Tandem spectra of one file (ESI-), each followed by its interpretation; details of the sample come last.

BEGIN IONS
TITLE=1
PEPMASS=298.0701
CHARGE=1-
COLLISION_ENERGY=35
50.060 2
78.959 100 O3P-
96.969 58 H2O4P-
98.050 2
117.879 3
150.050 3
298.069 50 C9H17NO8P- (precursor)
END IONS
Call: The ion is C9H17NO8P-. It comes off at 346 s.

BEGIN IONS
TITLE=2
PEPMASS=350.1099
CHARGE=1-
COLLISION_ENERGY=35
70.944 3
87.008 100 C3H3O3-
98.061 24 C5H8NO-
148.812 5
148.820 5
170.045 14 C7H8NO4-
228.044 4
251.023 4
257.896 5
273.269 4
300.802 4
323.857 4
350.110 4 C13H20NO10- (precursor)
END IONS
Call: Ion C13H20NO10-, likely [M-H]- of C13H21NO10; structure open. Class: Organooxygen compounds. It comes off at 346 s.
Structure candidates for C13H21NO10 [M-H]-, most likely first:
  49% N-Acetyl-9-O-acetylneuraminic acid, CC(=O)NC1C(O)CC(O)(C(=O)O)OC1C(O)C(O)COC(C)=O
  11% 7-O-Acetyl-N-acetylneuraminic acid, CC(=O)NC1C(O)CC(O)(C(=O)O)OC1C(OC(C)=O)C(O)CO
  6% CC(=O)NC1C(OC(C)=O)CC(O)(C(=O)O)OC1C(O)C(O)CO
  4% CC(=O)NC1C(O)CC(O)(C(=O)O)OC1C(O)C(CO)OC(C)=O
  30% something else

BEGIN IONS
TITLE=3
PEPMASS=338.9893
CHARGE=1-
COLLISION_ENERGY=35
78.959 37 O3P-
96.969 100 H2O4P-
138.980 2
150.979 3
158.925 7
176.935 4
241.012 10 C6H10O8P- loss of H3PO4
338.988 8 C6H13O12P2- (precursor)
END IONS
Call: Ion C6H13O12P2-, likely [M-H]- of C6H14O12P2; structure open. Class: Organooxygen compounds. It comes off at 347 s.
Structure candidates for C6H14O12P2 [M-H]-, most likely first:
  30% Fosfructose, O=P(O)(O)OCC1OC(O)(COP(=O)(O)O)C(O)C1O
  14% 1,6-di-O-phosphono-fructose, O=C(COP(=O)(O)O)C(O)C(O)C(O)COP(=O)(O)O
  13% Fructose 2,6-bisphosphate, O=P(O)(O)OCC1OC(CO)(OP(=O)(O)O)C(O)C1O
  43% something else

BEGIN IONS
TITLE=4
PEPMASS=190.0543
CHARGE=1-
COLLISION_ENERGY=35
84.045 37 C4H6NO-
98.061 28 C5H8NO- loss of C2H4O2S
99.925 8
100.933 23
101.951 8
112.040 18 C5H6NO2- loss of C2H6OS
116.928 2
127.870 3
142.051 72 C6H8NO3- loss of CH4S
143.865 4
143.932 4
147.032 11
148.043 100 C5H10NO2S- loss of C2H2O
160.040 2
190.054 47 C7H12NO3S- (precursor)
END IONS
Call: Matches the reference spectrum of N-acetyl-dl-methionine. Formula C7H13NO3S, ion [M-H]-, structure CSCCC(N=C(C)O)C(=O)O. Class: Carboxylic acids and derivatives. It comes off at 347 s.

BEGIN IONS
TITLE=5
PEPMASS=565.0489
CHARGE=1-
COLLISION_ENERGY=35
78.959 50 O3P-
96.969 34 H2O4P-
111.020 8 C4H3N2O2-
138.980 5 C2H4O5P-
150.980 4 C3H4O5P-
158.925 12
192.991 2
211.001 12 C5H8O7P-
241.011 13 C6H10O8P-
272.957 9
280.022 5 C8H11NO8P-
305.018 3
320.977 7 C6H11O11P2-
323.028 100
384.984 8 C9H11N2O11P2-
402.995 4
565.047 72 C15H23N2O17P2- (precursor)
END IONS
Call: Neutral formula C15H24N2O17P2 ([M-H]-); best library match Uridine diphosphate glucose, SMILES O=c1nc(O)ccn1C1OC(COP(=O)(O)OP(=O)(O)OC2OC(CO)C(O)C(O)C2O)C(O)C1O. A positional isomer or stereoisomer could give the same spectrum. Compound class: Pyrimidine nucleotides. It comes off at 347 s.

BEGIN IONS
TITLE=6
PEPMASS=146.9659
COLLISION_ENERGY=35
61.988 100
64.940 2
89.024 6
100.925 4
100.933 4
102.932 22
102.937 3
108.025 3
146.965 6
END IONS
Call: Not annotated. It comes off at 351 s.

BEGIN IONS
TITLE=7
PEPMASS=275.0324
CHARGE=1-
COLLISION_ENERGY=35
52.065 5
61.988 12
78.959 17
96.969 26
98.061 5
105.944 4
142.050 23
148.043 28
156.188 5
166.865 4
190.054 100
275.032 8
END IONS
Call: No confident match or formula. It comes off at 351 s.

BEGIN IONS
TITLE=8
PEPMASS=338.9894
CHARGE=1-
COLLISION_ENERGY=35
78.959 41 O3P-
96.969 100 H2O4P-
102.949 2
138.979 3
150.980 2
158.925 6
176.935 5
241.011 11 C6H10O8P- loss of H3PO4
338.988 13 C6H13O12P2- (precursor)
END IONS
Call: Ion C6H13O12P2-, likely [M-H]- of C6H14O12P2; structure open. Class: Organooxygen compounds. It comes off at 352 s.
Structure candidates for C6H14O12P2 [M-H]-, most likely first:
  30% Fosfructose, O=P(O)(O)OCC1OC(O)(COP(=O)(O)O)C(O)C1O
  14% 1,6-di-O-phosphono-fructose, O=C(COP(=O)(O)O)C(O)C(O)C(O)COP(=O)(O)O
  13% Fructose 2,6-bisphosphate, O=P(O)(O)OCC1OC(CO)(OP(=O)(O)O)C(O)C1O
  43% something else

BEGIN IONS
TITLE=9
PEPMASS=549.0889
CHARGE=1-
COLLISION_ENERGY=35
61.009 2
78.959 10 O3P-
96.969 8 H2O4P-
111.020 100 C4H3N2O2-
192.990 6 C5H6O6P-
211.001 21 C5H8O7P-
305.018 6
323.028 14 C9H12N2O9P-
437.060 21 C14H18N2O12P-
549.087 71 C18H22N4O14P- (precursor)
END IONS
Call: The ion is C18H22N4O14P-. Class: Pyrimidine nucleotides. It comes off at 353 s.

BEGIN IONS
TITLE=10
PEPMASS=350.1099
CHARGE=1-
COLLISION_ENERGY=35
86.100 5
87.008 100 C3H3O3-
98.061 22 C5H8NO-
100.040 4 C4H6NO2-
112.024 4
152.035 4 C7H6NO3-
170.045 11 C7H8NO4-
189.951 5
191.154 4
257.895 11
275.905 9
282.033 4
315.205 5
END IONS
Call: Ion C13H20NO10-, likely [M-H]- of C13H21NO10; structure open. Class: Organooxygen compounds. It comes off at 353 s.
Structure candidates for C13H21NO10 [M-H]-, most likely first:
  49% N-Acetyl-9-O-acetylneuraminic acid, CC(=O)NC1C(O)CC(O)(C(=O)O)OC1C(O)C(O)COC(C)=O
  11% 7-O-Acetyl-N-acetylneuraminic acid, CC(=O)NC1C(O)CC(O)(C(=O)O)OC1C(OC(C)=O)C(O)CO
  6% CC(=O)NC1C(OC(C)=O)CC(O)(C(=O)O)OC1C(O)C(O)CO
  4% CC(=O)NC1C(O)CC(O)(C(=O)O)OC1C(O)C(CO)OC(C)=O
  30% something else

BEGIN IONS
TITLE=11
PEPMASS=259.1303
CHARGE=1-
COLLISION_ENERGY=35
78.959 20
84.045 3
94.020 3
96.969 33
100.933 8
102.948 53
128.035 100 C5H6NO3-
130.087 89 C6H12NO2-
146.938 32
146.961 3
179.119 3
190.927 6
191.057 5
197.129 8 C10H17N2O2- loss of CH2O3
223.108 16 C11H15N2O3- loss of 2 H2O
241.119 10 C11H17N2O4- loss of H2O
259.129 7 C11H19N2O5- (precursor)
END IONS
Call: Neutral formula C11H20N2O5 ([M-H]-); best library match gamma-Glutamylleucine, SMILES CC(C)CC(N=C(O)CCC(N)C(=O)O)C(=O)O. A positional isomer or stereoisomer could give the same spectrum. Compound class: Organic acids and derivatives / Carboxylic acids and derivatives. It comes off at 355 s.

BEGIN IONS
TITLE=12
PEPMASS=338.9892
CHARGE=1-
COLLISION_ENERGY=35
78.959 45 O3P-
96.969 100 H2O4P-
138.980 4
150.980 3
158.925 8
176.935 7
223.001 3
241.012 11 C6H10O8P- loss of H3PO4
338.988 13 C6H13O12P2- (precursor)
END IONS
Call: Ion C6H13O12P2-, likely [M-H]- of C6H14O12P2; structure open. Class: Organooxygen compounds. It comes off at 358 s.
Structure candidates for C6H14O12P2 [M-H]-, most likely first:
  30% Fosfructose, O=P(O)(O)OCC1OC(O)(COP(=O)(O)O)C(O)C1O
  14% 1,6-di-O-phosphono-fructose, O=C(COP(=O)(O)O)C(O)C(O)C(O)COP(=O)(O)O
  13% Fructose 2,6-bisphosphate, O=P(O)(O)OCC1OC(CO)(OP(=O)(O)O)C(O)C1O
  43% something else

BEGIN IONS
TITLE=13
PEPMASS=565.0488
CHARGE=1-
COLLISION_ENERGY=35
78.959 52 O3P-
96.969 29 H2O4P-
111.020 6 C4H3N2O2-
138.979 4 C2H4O5P-
150.979 3 C3H4O5P-
158.925 11
211.001 10 C5H8O7P-
241.012 14 C6H10O8P-
272.957 9
280.022 5 C8H11NO8P-
320.978 5 C6H11O11P2-
323.028 100
384.984 8 C9H11N2O11P2-
402.995 3
565.047 67 C15H23N2O17P2- (precursor)
END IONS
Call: Uridine diphosphate glucose, C15H24N2O17P2, [M-H]-, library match (level 2). SMILES O=c1nc(O)ccn1C1OC(COP(=O)(O)OP(=O)(O)OC2OC(CO)C(O)C(O)C2O)C(O)C1O Isomers are not excluded. (Pyrimidine nucleotides). It comes off at 358 s.

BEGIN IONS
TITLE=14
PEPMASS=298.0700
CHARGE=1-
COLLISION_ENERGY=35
78.959 100 O3P-
96.969 47 H2O4P-
298.069 42 C9H17NO8P- (precursor)
END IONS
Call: The ion is C9H17NO8P-. It comes off at 362 s.

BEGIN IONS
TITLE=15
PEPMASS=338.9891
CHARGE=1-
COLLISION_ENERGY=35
78.959 48 O3P-
96.969 100 H2O4P-
102.948 2
138.979 4
150.979 3
158.925 7
176.935 4
241.012 14 C6H10O8P- loss of H3PO4
338.988 14 C6H13O12P2- (precursor)
END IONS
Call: Ion C6H13O12P2-, likely [M-H]- of C6H14O12P2; structure open. Class: Organooxygen compounds. It comes off at 363 s.
Structure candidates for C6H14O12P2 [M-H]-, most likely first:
  30% Fosfructose, O=P(O)(O)OCC1OC(O)(COP(=O)(O)O)C(O)C1O
  14% 1,6-di-O-phosphono-fructose, O=C(COP(=O)(O)O)C(O)C(O)C(O)COP(=O)(O)O
  13% Fructose 2,6-bisphosphate, O=P(O)(O)OCC1OC(CO)(OP(=O)(O)O)C(O)C1O
  43% something else

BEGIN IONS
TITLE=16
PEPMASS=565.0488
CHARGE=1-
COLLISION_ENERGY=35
78.959 49 O3P-
96.969 32 H2O4P-
111.020 7 C4H3N2O2-
138.980 4 C2H4O5P-
150.980 3 C3H4O5P-
158.925 12
174.980 3 C5H4O5P-
211.001 8 C5H8O7P-
241.011 12 C6H10O8P-
272.957 10
280.022 6 C8H11NO8P-
305.017 3
320.977 5 C6H11O11P2-
323.028 100
384.984 8 C9H11N2O11P2-
402.995 2 C9H13N2O12P2-
565.047 62 C15H23N2O17P2- (precursor)
END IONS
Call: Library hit: Uridine diphosphate glucose; C15H24N2O17P2; [M-H]-; O=c1nc(O)ccn1C1OC(COP(=O)(O)OP(=O)(O)OC2OC(CO)C(O)C(O)C2O)C(O)C1O. Regioisomers cannot be ruled out by MS2. Compound class: Nucleosides, nucleotides, and analogues > Pyrimidine nucleotides. It comes off at 363 s.

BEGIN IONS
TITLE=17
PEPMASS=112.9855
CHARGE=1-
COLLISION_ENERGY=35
68.995 100 CF3- loss of CO2
69.103 10
84.990 22 CF3O- loss of CO
107.942 9
112.985 26 C2F3O2- (precursor)
END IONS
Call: Ion C2F3O2-, likely [M-H]- of C2HF3O2; structure open. Class: Carboxylic acids and derivatives. It comes off at 364 s.
Structure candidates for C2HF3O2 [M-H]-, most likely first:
  42% Trifluoroacetic acid, O=C(O)C(F)(F)F
  19% 2,2-difluoro-2-hydroxyacetyl fluoride, O=C(F)C(O)(F)F
  39% something else

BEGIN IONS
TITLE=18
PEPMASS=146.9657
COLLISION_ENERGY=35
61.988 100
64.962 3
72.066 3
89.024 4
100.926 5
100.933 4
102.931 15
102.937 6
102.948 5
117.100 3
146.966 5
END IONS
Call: Not annotated. It comes off at 366 s.

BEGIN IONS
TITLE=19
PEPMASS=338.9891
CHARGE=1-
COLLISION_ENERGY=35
78.959 41 O3P-
96.969 100 H2O4P-
138.980 4
150.980 3
158.925 7
176.935 6
218.868 2
241.012 10 C6H10O8P- loss of H3PO4
281.111 6
338.988 13 C6H13O12P2- (precursor)
END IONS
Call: Ion C6H13O12P2-, likely [M-H]- of C6H14O12P2; structure open. Class: Organooxygen compounds. It comes off at 368 s.
Structure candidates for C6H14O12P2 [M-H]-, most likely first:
  30% Fosfructose, O=P(O)(O)OCC1OC(O)(COP(=O)(O)O)C(O)C1O
  14% 1,6-di-O-phosphono-fructose, O=C(COP(=O)(O)O)C(O)C(O)C(O)COP(=O)(O)O
  13% Fructose 2,6-bisphosphate, O=P(O)(O)OCC1OC(CO)(OP(=O)(O)O)C(O)C1O
  43% something else

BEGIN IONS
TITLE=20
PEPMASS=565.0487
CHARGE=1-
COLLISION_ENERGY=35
78.959 45 O3P-
96.969 29 H2O4P-
111.020 5 C4H3N2O2-
138.979 4 C2H4O5P-
150.980 3 C3H4O5P-
158.925 12
176.935 2
211.001 8 C5H8O7P-
241.011 11 C6H10O8P-
272.957 9
280.022 5 C8H11NO8P-
305.018 2
320.977 5 C6H11O11P2-
323.028 100
384.984 8 C9H11N2O11P2-
402.994 2
565.047 63 C15H23N2O17P2- (precursor)
END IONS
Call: C15H24N2O17P2, seen as [M-H]-. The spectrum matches Uridine diphosphate glucose, O=c1nc(O)ccn1C1OC(COP(=O)(O)OP(=O)(O)OC2OC(CO)C(O)C(O)C2O)C(O)C1O (MSI level 2). No standard was run, so an isomer is possible. Class: Nucleosides, nucleotides, and analogues / Pyrimidine nucleotides. It comes off at 368 s.

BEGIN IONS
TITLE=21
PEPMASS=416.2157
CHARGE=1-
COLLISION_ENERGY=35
78.959 6
83.098 4
108.897 3
112.958 4
119.872 3
131.082 100 C5H11N2O2-
139.028 4
152.071 8 C8H10NO2-
163.169 4
174.088 12 C6H12N3O3-
182.081 5 C9H12NO3-
184.118 4
200.176 15 C10H22N3O-
211.108 7 C10H15N2O3-
244.166 11 C11H22N3O3-
257.198 32 C12H25N4O2-
299.206 6
325.188 4 C15H25N4O4- loss of C2H5NO3
343.198 95 C15H27N4O5- loss of C2H3NO2
355.198 13 C16H27N4O5- loss of CH3NO2
373.209 77 C16H29N4O6- loss of HNCO
386.205 18 C16H28N5O6- loss of CH2O
398.204 5 C17H28N5O6- loss of H2O
399.186 6 C17H27N4O7- loss of NH3
416.214 88 C17H30N5O7- (precursor)
END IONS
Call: Ion C17H30N5O7-, likely [M-H]- of C17H31N5O7; structure open. Class: Polypeptides. It comes off at 370 s.

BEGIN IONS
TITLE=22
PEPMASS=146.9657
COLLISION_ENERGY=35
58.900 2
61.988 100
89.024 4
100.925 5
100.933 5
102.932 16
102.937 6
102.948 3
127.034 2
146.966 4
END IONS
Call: Unknown. It comes off at 371 s.

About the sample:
Species: Homo sapiens
Instrument: Thermo Fusion Tribrid Orbitrap
This injection: treatment: after FMT-AID; material: colon biopsy; clinical group: ulcerative colitis; sample source: Biopsy; chromatography: Reversed phase; ACQUITY UPLC CSH C18 (100 x 1 mm, 1.7 um); factor: Post-FMT
Title: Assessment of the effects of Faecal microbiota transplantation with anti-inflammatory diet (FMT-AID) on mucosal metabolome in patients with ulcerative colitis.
